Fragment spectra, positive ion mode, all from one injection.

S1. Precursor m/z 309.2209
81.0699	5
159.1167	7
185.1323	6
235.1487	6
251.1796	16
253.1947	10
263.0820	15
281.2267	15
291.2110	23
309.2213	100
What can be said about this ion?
Composition C22H29O+; not identified further. Confidence 0.97. tR 4.0 min.
Assigned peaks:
- 81.0699 C6H9+
- 159.1167 C12H15+ (C10H14O lost)
- 185.1323 C14H17+ (C8H12O lost)
- 235.1487 C18H19+ (C4H10O lost)
- 251.1796 C19H23+ (C3H6O lost)
- 253.1947 C19H25+ (C3H4O lost)
- 281.2267 C21H29+ (CO lost)
- 291.2110 C22H27+ (H2O lost)
- 309.2213 C22H29O+ precursor

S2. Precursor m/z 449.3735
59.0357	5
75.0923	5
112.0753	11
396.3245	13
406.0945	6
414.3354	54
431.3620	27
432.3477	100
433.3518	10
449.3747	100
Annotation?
C27H49N2O3+; most likely C27H48N2O3 as [M+H]+. No structure assigned. Confidence 0.97. tR 4.0 min.
Candidates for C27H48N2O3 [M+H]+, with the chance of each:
- CC(CCC(=O)NCCCN)C1CCC2C3CC(O)C4CC(O)CCC4(C)C3CCC12C (in silico) 0.11
- CC(CCC(=O)NCCCN)C1CCC2C3CCC4CC(O)CCC4(C)C3CC(O)C12C (in silico) 0.09
- other 0.80
Assigned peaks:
- 75.0923 C3H11N2+
- 112.0753 C6H10NO+
- 414.3354 C27H44NO2+ (H2O + NH3 lost)
- 431.3620 C27H47N2O2+ (H2O lost)
- 432.3477 C27H46NO3+ (NH3 lost)
- 449.3747 C27H49N2O3+ precursor

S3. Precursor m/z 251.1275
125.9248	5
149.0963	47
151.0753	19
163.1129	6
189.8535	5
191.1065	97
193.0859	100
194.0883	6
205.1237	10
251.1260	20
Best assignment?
C14H19O4+; most likely C14H18O4 as [M+H]+. No structure assigned. Confidence 0.95. tR 3.2 min.
Assigned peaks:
- 149.0963 C10H13O+ (C4H6O3 lost)
- 151.0753 C9H11O2+ (C5H8O2 lost)
- 191.1065 C12H15O2+ (C2H4O2 lost)
- 193.0859 C11H13O3+ (C3H6O lost)
- 251.1260 C14H19O4+ precursor

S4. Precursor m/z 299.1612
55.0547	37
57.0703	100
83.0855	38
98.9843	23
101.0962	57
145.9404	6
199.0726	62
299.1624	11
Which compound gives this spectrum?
[M+H]+, C12H27O6P, CCCCOCCOP(=O)(O)OCCOCCCC, Bis(2-butoxyethyl) hydrogen phosphate [level 2]. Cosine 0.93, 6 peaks. tR 6.5 min.
Assigned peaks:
- 55.0547 C4H7+
- 57.0703 C4H9+ from *CCCC
- 83.0855 C6H11+
- 98.9843 H4O4P+
- 101.0962 C6H13O+ from *CCOCCCC
- 199.0726 C6H16O5P+ from *OP(=O)(O)OCCOCCCC
- 299.1624 C12H28O6P+ precursor

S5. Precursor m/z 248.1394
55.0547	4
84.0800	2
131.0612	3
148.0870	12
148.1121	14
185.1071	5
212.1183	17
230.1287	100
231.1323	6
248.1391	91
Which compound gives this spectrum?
C13H18N3O2+; most likely C13H17N3O2 as [M+H]+. No structure assigned. Confidence 0.72. tR 2.8 min.
Candidates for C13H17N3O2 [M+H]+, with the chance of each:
- OC12ONC(c3ccccn3)C1N1CCC2CC1 0.06
- 5-[(3-cyano-4,6-dimethyl-2-pyridinyl)amino]pentanoic acid, Cc1cc(C)c(C#N)c(NCCCCC(=O)O)n1 0.04
- other 0.90
Assigned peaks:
- 148.0870 C8H10N3+ (C5H8O2 lost)
- 148.1121 C10H14N+ (C3H4N2O2 lost)
- 185.1071 C12H13N2+ (CH5NO2 lost)
- 212.1183 C13H14N3+ (2 H2O lost)
- 230.1287 C13H16N3O+ (H2O lost)
- 248.1391 C13H18N3O2+ precursor

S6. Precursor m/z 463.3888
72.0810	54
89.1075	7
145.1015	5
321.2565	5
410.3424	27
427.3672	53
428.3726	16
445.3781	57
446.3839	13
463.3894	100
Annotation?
C28H51N2O3+; most likely C28H50N2O3 as [M+H]+. No structure assigned. Confidence 0.94. tR 4.6 min.
Assigned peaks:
- 72.0810 C4H10N+
- 89.1075 C4H13N2+
- 145.1015 C11H13+
- 410.3424 C28H44NO+ (2 H2O + NH3 lost)
- 427.3672 C28H47N2O+ (2 H2O lost)
- 445.3781 C28H49N2O2+ (H2O lost)
- 463.3894 C28H51N2O3+ precursor

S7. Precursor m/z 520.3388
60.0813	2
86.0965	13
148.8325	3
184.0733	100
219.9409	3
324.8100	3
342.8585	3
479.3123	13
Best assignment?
C26H51NO7P+; most likely C26H50NO7P as [M+H]+. No structure assigned. Confidence 0.94. tR 5.9 min.
Assigned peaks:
- 86.0965 C5H12N+
- 184.0733 C5H15NO4P+
- 479.3123 C24H48O7P+ (C2H3N lost)

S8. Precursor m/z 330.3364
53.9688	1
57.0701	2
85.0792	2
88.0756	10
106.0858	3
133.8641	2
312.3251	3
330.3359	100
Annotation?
Composition C20H44NO2+; not identified further. Confidence 1.00. tR 6.5 min.
Assigned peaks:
- 57.0701 C4H9+
- 312.3251 C20H42NO+ (H2O lost)
- 330.3359 C20H44NO2+ precursor

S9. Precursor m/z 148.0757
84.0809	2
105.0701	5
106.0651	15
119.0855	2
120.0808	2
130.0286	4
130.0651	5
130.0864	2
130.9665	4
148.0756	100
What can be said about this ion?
Composition C9H10NO+; not identified further. Confidence 1.00. tR 3.0 min.
Candidates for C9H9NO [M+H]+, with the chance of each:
- O=C1CCc2ccccc2N1 0.38
- 2,3-dihydro-1H-quinolin-4-one, O=C1CCNc2ccccc21 0.05
- other 0.57
Assigned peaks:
- 105.0701 C8H9+ (HNCO lost)
- 106.0651 C7H8N+ (C2H2O lost)
- 120.0808 C8H10N+ (CO lost)
- 130.0651 C9H8N+ (H2O lost)
- 148.0756 C9H10NO+ precursor

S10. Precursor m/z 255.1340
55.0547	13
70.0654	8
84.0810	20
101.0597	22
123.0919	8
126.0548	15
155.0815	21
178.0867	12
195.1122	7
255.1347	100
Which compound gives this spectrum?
Composition C12H19N2O4+; not identified further. Confidence 0.99. tR 0.4 min.
Candidates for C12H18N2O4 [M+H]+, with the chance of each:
- Pyridosine, Cc1cc(=O)c(O)cn1CCCCC(N)C(=O)O 0.17
- other 0.83
Assigned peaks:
- 55.0547 C4H7+
- 70.0654 C4H8N+ (C8H11NO4 lost)
- 84.0810 C5H10N+ (C7H9NO4 lost)
- 101.0597 C5H9O2+ (C7H10N2O2 lost)
- 123.0919 C7H11N2+ (C5H8O4 lost)
- 126.0548 C6H8NO2+ (C6H11NO2 lost)
- 155.0815 C7H11N2O2+ (C5H8O2 lost)
- 178.0867 C10H12NO2+ (C2H7NO2 lost)
- 195.1122 C10H15N2O2+ (C2H4O2 lost)
- 255.1347 C12H19N2O4+ precursor

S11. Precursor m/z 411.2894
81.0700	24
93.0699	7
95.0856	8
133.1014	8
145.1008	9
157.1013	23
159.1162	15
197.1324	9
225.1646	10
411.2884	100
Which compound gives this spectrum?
Composition C27H39O3+; not identified further. Confidence 1.00. tR 4.1 min.
Assigned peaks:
- 81.0700 C6H9+
- 93.0699 C7H9+
- 95.0856 C7H11+
- 133.1014 C10H13+
- 145.1008 C11H13+
- 157.1013 C12H13+
- 159.1162 C12H15+
- 197.1324 C15H17+
- 225.1646 C17H21+ (C10H18O3 lost)
- 411.2884 C27H39O3+ precursor

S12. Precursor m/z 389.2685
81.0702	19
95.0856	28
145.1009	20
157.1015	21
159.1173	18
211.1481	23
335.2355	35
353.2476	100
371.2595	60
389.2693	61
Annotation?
[M+H-2H2O]+ of 3alpha,6beta,7beta,12alpha-Tetrahydroxy-5beta-cholan-24-oic Acid (C24H40O6); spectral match. C12(C)C(O)CC3C(C(O)C(O)C4CC(O)CCC43C)C1CCC2C(C)CCC(=O)O. tR 4.4 min.
Assigned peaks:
- 95.0856 C7H11+
- 145.1009 C11H13+
- 157.1015 C12H13+
- 159.1173 C12H15+
- 211.1481 C16H19+ (C8H18O4 lost)
- 353.2476 C24H33O2+ (2 H2O lost)
- 389.2693 C24H37O4+ precursor

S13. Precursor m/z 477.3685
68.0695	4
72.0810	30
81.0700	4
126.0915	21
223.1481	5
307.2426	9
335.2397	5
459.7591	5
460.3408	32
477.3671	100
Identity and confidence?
Composition C28H49N2O4+; not identified further. Class: Steroids and steroid derivatives. Confidence 0.99. tR 3.8 min.
Assigned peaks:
- 72.0810 C4H10N+
- 81.0700 C6H9+
- 126.0915 C7H12NO+
- 223.1481 C17H19+
- 460.3408 C28H46NO4+ (NH3 lost)
- 477.3671 C28H49N2O4+ precursor

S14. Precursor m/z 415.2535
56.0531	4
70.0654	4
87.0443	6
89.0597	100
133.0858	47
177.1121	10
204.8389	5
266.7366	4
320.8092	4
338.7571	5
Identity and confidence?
Nonaethylene glycol, OCCOCCOCCOCCOCCOCCOCCOCCOCCO; C18H38O10, [M+H]+. No standard was run. Class: Organooxygen compounds. Confidence 0.90. tR 2.6 min.
Candidates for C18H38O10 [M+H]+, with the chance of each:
- Nonaethylene glycol, OCCOCCOCCOCCOCCOCCOCCOCCOCCO 0.90
- other 0.10
Assigned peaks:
- 87.0443 C4H7O2+
- 89.0597 C4H9O2+ from *CCOCCO
- 133.0858 C6H13O3+ from *CCOCCOCCO
- 177.1121 C8H17O4+ from *CCOCCOCCOCCO

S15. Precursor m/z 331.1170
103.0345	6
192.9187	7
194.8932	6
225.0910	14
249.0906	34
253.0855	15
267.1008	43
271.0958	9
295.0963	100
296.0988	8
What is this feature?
C18H19O6+; most likely C18H18O6 as [M+H]+. No structure assigned. Confidence 0.89. tR 3.4 min.
Candidates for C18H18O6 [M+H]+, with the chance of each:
- O=C(O)CCc1ccc(O)c(-c2cc(CCC(=O)O)ccc2O)c1 0.26
- O=C(O)CCc1ccc(Oc2cc(CCC(=O)O)ccc2O)cc1 0.08
- other 0.66
Assigned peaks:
- 225.0910 C15H13O2+ (C3H6O4 lost)
- 249.0906 C17H13O2+ (CH6O4 lost)
- 253.0855 C16H13O3+ (C2H6O3 lost)
- 267.1008 C17H15O3+ (CH2O2 + H2O lost)
- 271.0958 C16H15O4+ (C2H4O2 lost)
- 295.0963 C18H15O4+ (2 H2O lost)

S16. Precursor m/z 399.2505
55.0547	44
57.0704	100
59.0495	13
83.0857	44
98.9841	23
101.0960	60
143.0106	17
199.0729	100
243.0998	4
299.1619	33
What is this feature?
Composition C18H40O7P+; not identified further. Class: Organic phosphoric acids and derivatives. Confidence 1.00. tR 6.5 min.
Assigned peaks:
- 55.0547 C4H7+
- 57.0704 C4H9+
- 59.0495 C3H7O+
- 83.0857 C6H11+
- 98.9841 H4O4P+
- 101.0960 C6H13O+
- 143.0106 C2H8O5P+
- 199.0729 C6H16O5P+
- 243.0998 C8H20O6P+ (C10H20O lost)
- 299.1619 C12H28O6P+ (C6H12O lost)

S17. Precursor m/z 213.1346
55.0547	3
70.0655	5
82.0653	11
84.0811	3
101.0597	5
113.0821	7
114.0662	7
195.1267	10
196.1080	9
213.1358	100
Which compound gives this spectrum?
Composition C9H17N4O2+; not identified further. Confidence 0.98. tR 0.4 min.
Assigned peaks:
- 55.0547 C4H7+ (C5H10N4O2 lost)
- 70.0655 C4H8N+ (C5H9N3O2 lost)
- 82.0653 C5H8N+ (C4H9N3O2 lost)
- 84.0811 C5H10N+ (C4H7N3O2 lost)
- 101.0597 C5H9O2+ (C4H8N4 lost)
- 113.0821 C4H9N4+ (C5H8O2 lost)
- 114.0662 C4H8N3O+ (C5H9NO lost)
- 196.1080 C9H14N3O2+ (NH3 lost)
- 213.1358 C9H17N4O2+ precursor

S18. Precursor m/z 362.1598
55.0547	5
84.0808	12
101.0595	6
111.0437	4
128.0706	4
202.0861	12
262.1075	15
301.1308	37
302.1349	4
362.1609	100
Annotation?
The ion is best explained as C19H24NO6+. tR 0.5 min.
Assigned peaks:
- 55.0547 C4H7+
- 101.0595 C5H9O2+
- 111.0437 C6H7O2+
- 202.0861 C12H12NO2+ (C7H12O4 lost)
- 262.1075 C14H16NO4+ (C5H8O2 lost)
- 301.1308 C17H19NO4+•
- 362.1609 C19H24NO6+ precursor

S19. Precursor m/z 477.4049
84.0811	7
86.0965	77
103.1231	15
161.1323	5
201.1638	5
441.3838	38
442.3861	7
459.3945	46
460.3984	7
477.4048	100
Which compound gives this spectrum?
C29H53N2O3+; most likely C29H52N2O3 as [M+H]+. No structure assigned. Confidence 0.95. tR 4.2 min.
Candidates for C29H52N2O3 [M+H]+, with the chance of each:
- CC(CCC(=O)NCCCCCN)C1CCC2C3CC(O)C4CC(O)CCC4(C)C3CCC12C (in silico) 0.19
- other 0.81
Assigned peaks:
- 84.0811 C5H10N+
- 86.0965 C5H12N+
- 103.1231 C5H15N2+
- 161.1323 C12H17+
- 201.1638 C15H21+
- 441.3838 C29H49N2O+ (2 H2O lost)
- 459.3945 C29H51N2O2+ (H2O lost)
- 477.4048 C29H53N2O3+ precursor

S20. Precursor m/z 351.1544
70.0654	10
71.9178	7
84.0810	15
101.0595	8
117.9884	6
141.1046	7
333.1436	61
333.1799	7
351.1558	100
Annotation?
Ion C17H23N2O6+; neutral C17H22N2O6, RDBE 8; structure open. tR 0.5 min.
Assigned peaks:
- 70.0654 C4H8N+
- 84.0810 C5H10N+
- 101.0595 C5H9O2+
- 333.1436 C17H21N2O5+ (H2O lost)
- 351.1558 C17H23N2O6+ precursor

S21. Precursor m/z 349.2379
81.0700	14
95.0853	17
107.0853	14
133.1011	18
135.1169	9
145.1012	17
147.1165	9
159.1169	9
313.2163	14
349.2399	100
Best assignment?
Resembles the [M+H-H2O]+ spectrum of cholic acid (CC(CCC(=O)O)C1CCC2C3C(O)CC4CC(O)CCC4(C)C3CC(O)C12C, m/z 391.2843); the precursor differs by -C3H6. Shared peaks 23, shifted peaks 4. That gives C21H33O4+. The formula is firmer than the structure. tR 3.5 min.
Assigned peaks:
- 81.0700 C6H9+
- 95.0853 C7H11+
- 107.0853 C8H11+
- 133.1011 C10H13+
- 135.1169 C10H15+
- 145.1012 C11H13+
- 147.1165 C11H15+
- 159.1169 C12H15+ (C9H18O4 lost)
- 313.2163 C21H29O2+ (2 H2O lost)
- 349.2399 C21H33O4+ precursor

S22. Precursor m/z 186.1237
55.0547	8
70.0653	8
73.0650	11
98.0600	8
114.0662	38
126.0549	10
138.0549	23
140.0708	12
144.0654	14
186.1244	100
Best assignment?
Composition C8H16N3O2+; not identified further. Confidence 0.97. tR 0.4 min.
Assigned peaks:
- 55.0547 C4H7+ (C4H9N3O2 lost)
- 70.0653 C4H8N+ (C4H8N2O2 lost)
- 73.0650 C4H9O+ (C4H7N3O lost)
- 98.0600 C5H8NO+ (C3H8N2O lost)
- 114.0662 C4H8N3O+ (C4H8O lost)
- 126.0549 C6H8NO2+ (C2H8N2 lost)
- 140.0708 C7H10NO2+ (CH6N2 lost)
- 186.1244 C8H16N3O2+ precursor

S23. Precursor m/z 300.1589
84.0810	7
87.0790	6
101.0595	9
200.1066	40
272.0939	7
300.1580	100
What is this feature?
Composition C18H22NO3+; not identified further. Confidence 0.99. tR 2.6 min.
Assigned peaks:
- 84.0810 C5H10N+
- 101.0595 C5H9O2+ (C13H13NO lost)
- 200.1066 C13H14NO+ (C5H8O2 lost)
- 300.1580 C18H22NO3+ precursor

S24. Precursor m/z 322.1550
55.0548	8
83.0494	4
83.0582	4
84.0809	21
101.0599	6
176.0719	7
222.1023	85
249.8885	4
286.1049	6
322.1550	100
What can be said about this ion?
Best formula C19H19N3O2 as [M+H]+; not identified further. tR 2.6 min.
Assigned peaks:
- 55.0548 C4H7+
- 83.0494 C5H7O+
- 84.0809 C5H10N+
- 101.0599 C5H9O2+
- 222.1023 C14H12N3+ (C5H8O2 lost)
- 322.1550 C19H20N3O2+ precursor

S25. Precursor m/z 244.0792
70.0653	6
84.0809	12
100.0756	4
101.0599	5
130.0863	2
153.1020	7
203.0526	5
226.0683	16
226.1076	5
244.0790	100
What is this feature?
C8H15NNaO6+; most likely C8H15NO6 as [M+Na]+. No structure assigned. Class: Organooxygen compounds. Confidence 0.96. tR 0.3 min.
Candidates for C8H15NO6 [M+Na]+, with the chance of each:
- N-acetylglucosamine, CC(=O)NC1C(O)OC(CO)C(O)C1O 0.30
- N-Acetyl-D-Mannosamine, CC(=O)NC(C=O)C(O)C(O)C(O)CO 0.12
- other 0.58
Assigned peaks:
- 70.0653 C4H8N+ (C4H7NaO6 lost)
- 84.0809 C5H10N+ (C3H5NaO6 lost)
- 100.0756 C5H10NO+ (C3H5NaO5 lost)
- 101.0599 C5H9O2+ (C3H6NNaO4 lost)
- 130.0863 C6H12NO2+ (C2H3NaO4 lost)
- 203.0526 C6H12NaO6+ (C2H3N lost)
- 226.0683 C8H13NNaO5+ (H2O lost)
- 244.0790 C8H15NNaO6+ precursor

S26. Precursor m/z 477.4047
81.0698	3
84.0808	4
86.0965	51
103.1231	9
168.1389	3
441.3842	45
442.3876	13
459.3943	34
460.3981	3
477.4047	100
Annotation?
C29H53N2O3+; most likely C29H52N2O3 as [M+H]+. No structure assigned. Confidence 0.92. tR 4.7 min.
Candidates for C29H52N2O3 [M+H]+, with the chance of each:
- CC(CCC(=O)NCCCCCN)C1CCC2C3CC(O)C4CC(O)CCC4(C)C3CCC12C (in silico) 0.10
- CC(CCC(=O)NCCCN(C)C)C1CCC2C3CCC4CC(O)CCC4(C)C3CC(O)C12C 0.05
- other 0.85
Assigned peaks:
- 81.0698 C6H9+
- 84.0808 C5H10N+
- 86.0965 C5H12N+
- 103.1231 C5H15N2+
- 168.1389 C10H18NO+
- 441.3842 C29H49N2O+ (2 H2O lost)
- 459.3943 C29H51N2O2+ (H2O lost)
- 477.4047 C29H53N2O3+ precursor

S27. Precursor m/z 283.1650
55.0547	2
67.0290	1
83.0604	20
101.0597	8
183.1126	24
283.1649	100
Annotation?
Best ion formula, uncertain: C14H23N2O4+. Confidence 0.62. tR 1.0 min.
Candidates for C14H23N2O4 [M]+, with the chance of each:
- Cc1n(CCCCC(=O)O)cc[n+]1CCCCC(=O)O (in silico) 0.16
- other 0.84
Assigned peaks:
- 55.0547 C4H7+
- 67.0290 C3H3N2+
- 83.0604 C4H7N2+
- 101.0597 C5H9O2+ (C9H14N2O2 lost)
- 183.1126 C9H15N2O2+ (C5H8O2 lost)
- 283.1649 C14H23N2O4+ precursor

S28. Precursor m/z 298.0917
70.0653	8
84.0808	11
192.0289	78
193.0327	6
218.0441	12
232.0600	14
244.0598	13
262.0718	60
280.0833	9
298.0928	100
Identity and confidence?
C13H16NO7+; most likely C13H15NO7 as [M+H]+. No structure assigned. Confidence 0.87. tR 0.6 min.
Assigned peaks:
- 70.0653 C4H8N+
- 84.0808 C5H10N+
- 192.0289 C9H6NO4+ (C4H10O3 lost)
- 218.0441 C11H8NO4+ (C2H8O3 lost)
- 232.0600 C12H10NO4+ (CH6O3 lost)
- 244.0598 C13H10NO4+ (3 H2O lost)
- 262.0718 C13H12NO5+ (2 H2O lost)
- 298.0928 C13H16NO7+ precursor

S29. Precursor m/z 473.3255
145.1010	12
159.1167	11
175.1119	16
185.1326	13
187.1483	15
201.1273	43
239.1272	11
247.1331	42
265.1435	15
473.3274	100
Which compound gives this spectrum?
Composition C29H45O5+; not identified further. Confidence 1.00. tR 4.4 min.
Assigned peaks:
- 145.1010 C11H13+
- 159.1167 C12H15+
- 175.1119 C12H15O+
- 185.1326 C14H17+
- 187.1483 C14H19+
- 201.1273 C14H17O+
- 239.1272 C13H19O4+
- 247.1331 C15H19O3+
- 265.1435 C15H21O4+
- 473.3274 C29H45O5+ precursor

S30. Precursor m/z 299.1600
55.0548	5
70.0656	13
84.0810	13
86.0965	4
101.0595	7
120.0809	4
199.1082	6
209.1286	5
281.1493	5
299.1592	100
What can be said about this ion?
Best ion formula, uncertain: C14H23N2O5+. Confidence 0.73. tR 0.5 min.
Assigned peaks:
- 55.0548 C4H7+
- 70.0656 C4H8N+
- 84.0810 C5H10N+
- 86.0965 C5H12N+
- 101.0595 C5H9O2+ (C9H14N2O3 lost)
- 120.0809 C8H10N+ (C6H13NO5 lost)
- 199.1082 C9H15N2O3+ (C5H8O2 lost)
- 209.1286 C11H17N2O2+ (C3H6O3 lost)
- 281.1493 C14H21N2O4+ (H2O lost)
- 299.1592 C14H23N2O5+ precursor

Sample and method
Sample origin: Rattus
Acquired on: Q Exactive
Preparation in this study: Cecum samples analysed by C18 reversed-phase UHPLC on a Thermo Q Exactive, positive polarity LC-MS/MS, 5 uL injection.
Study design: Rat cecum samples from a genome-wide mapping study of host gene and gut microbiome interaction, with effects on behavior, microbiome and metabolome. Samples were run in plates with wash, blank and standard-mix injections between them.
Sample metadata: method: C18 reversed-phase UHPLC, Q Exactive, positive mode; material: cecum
Study: SEED - Rat Cecum
Accession: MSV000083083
